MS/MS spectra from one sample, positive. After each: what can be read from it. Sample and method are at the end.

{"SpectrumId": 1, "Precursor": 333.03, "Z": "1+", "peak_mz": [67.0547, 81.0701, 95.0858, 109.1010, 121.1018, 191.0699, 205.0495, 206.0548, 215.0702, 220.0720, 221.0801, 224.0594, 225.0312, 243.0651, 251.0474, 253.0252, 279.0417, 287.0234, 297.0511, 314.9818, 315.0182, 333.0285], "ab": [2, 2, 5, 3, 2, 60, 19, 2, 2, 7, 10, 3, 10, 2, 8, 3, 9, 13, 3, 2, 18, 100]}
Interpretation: Putatively 3-(3,3-dichloro-2-hydroxypropyl)-6,8-dimethoxyisochromen-1-one (C14H14Cl2O5, [M+H]+): O=c1oc(CC(O)C(Cl)Cl)cc2cc(OC)cc(OC)c12. RT = 3.5 min

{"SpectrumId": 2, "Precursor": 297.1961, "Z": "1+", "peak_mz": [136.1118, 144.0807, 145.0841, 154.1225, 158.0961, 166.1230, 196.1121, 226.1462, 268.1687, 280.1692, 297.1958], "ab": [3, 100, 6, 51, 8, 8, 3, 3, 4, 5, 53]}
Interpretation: [M+H]+ of C19H24N2O. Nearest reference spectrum Antirhine, C=CC(CO)C1CCN2CCc3c([nH]c4ccccc34)C2C1; the fit is partial, so an isomer is as likely. RT = 2.4 min

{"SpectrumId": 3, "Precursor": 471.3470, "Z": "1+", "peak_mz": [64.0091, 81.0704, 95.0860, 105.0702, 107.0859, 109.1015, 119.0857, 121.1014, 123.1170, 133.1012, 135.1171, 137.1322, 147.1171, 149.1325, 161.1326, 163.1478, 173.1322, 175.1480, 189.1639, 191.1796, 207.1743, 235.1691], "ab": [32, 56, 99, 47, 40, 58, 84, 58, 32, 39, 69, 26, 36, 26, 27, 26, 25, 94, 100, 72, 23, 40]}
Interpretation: Level 3: C30H46O4 | [M+H]+ | Enoxolone or isomer | CC1(C(=O)O)CCC2(C)CCC3(C)C(=C2C1)CC(=O)C1C2(C)CCC(O)C(C)(C)C2CCC13C. RT = 6.4 min

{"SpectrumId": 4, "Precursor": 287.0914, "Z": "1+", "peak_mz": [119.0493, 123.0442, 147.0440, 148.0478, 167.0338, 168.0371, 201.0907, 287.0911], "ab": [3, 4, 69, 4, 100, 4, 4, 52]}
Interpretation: Fragments: 167.0338 C8H7O4+, 147.0440 C9H7O2+, 123.0442 C7H7O2+, 119.0493 C8H7O+. [M+H]+, C16H14O5, O=C1CC(c2ccc(O)cc2)Oc2cc(OC)cc(O)c21, Sakuranetin [level 2]. RT = 3.8 min

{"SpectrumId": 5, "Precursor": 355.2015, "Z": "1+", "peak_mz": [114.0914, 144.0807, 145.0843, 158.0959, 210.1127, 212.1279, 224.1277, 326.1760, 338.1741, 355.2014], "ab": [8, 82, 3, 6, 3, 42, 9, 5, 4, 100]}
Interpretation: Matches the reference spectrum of Yohimbine. Formula C21H26N2O3, ion [M+H]+, structure COC(=O)C1C(O)CCC2CN3CCc4c([nH]c5ccccc45)C3CC21. RT = 2.2 min

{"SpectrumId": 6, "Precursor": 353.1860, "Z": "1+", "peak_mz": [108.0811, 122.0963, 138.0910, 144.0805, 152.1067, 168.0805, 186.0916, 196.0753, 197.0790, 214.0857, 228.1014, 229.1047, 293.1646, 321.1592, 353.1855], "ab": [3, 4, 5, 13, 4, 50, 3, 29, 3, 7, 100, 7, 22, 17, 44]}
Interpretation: Peaks explained: 228.1014 C14H14NO2+, 196.0753 C13H10NO+, 168.0805 C12H10N+. C21H24N2O3, seen as [M+H]+. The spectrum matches Lochnericine, CCC12CC(C(=O)OC)=C3Nc4ccccc4C34CCN(CC3OC31)C42 (MSI level 2). RT = 2.7 min

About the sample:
Organism or sample type: Euphorbiaceae
Mass spectrometer: Q-Exactive Plus
Preparation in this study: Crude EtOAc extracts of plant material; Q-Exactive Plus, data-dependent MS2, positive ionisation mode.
Material: plant crude extract
Setting: New Caledonia
Extract: ethyl acetate
Method: Q-Exactive Plus, ddMS2, positive mode
Study: New Caledonian Euphorbiaceae part1
